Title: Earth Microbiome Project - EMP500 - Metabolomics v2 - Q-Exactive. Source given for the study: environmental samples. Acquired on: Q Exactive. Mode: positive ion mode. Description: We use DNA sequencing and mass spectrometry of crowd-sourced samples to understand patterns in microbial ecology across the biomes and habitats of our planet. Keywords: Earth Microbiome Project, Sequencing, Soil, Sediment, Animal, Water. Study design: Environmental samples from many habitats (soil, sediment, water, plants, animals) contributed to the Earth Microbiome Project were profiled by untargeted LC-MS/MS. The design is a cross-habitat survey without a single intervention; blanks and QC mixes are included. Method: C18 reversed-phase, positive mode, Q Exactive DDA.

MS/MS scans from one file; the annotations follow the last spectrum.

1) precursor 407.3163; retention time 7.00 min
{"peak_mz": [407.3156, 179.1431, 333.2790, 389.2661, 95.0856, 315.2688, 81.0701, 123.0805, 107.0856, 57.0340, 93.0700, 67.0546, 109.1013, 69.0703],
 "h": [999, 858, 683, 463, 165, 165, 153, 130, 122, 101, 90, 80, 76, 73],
 "annotation": ["precursor", "C12H19O+", "C22H37O2+ (C3H6O2 lost)", "", "C7H11+", "C22H35O+ (C3H8O3 lost)", "C6H9+", "C8H11O+", "C8H11+", "C3H5O+", "C7H9+", "C5H7+", "C8H13+", "C5H9+"]}
2) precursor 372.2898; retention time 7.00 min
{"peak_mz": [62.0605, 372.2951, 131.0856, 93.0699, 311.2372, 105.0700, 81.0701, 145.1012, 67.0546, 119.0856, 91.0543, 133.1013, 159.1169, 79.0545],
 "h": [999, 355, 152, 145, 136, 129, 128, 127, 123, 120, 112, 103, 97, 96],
 "annotation": ["C2H8NO+", "", "C10H11+", "C7H9+", "C22H31O+ (C2H7NO lost)", "C8H9+", "C6H9+", "C11H13+", "C5H7+", "C9H11+", "C7H7+", "C10H13+", "C12H15+", "C6H7+"]}
3) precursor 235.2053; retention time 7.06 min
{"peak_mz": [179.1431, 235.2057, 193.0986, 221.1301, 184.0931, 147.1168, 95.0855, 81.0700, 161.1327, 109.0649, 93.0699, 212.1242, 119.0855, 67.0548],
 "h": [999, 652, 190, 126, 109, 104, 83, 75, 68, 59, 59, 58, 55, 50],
 "annotation": ["C12H19O+ (C4H8 lost)", "precursor", "", "", "", "C11H15+ (C5H12O lost)", "C7H11+", "C6H9+", "C12H17+ (C4H10O lost)", "C7H9O+", "C7H9+", "", "C9H11+", "C5H7+"]}

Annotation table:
1 (407.3163): Ion formula C25H43O4+; adduct and structure open.
2 (372.2898): Lipid: NAE 22:6 (C24H37NO2, [M+H]+).
3 (235.2053): Ion formula C16H27O+; adduct and structure open.
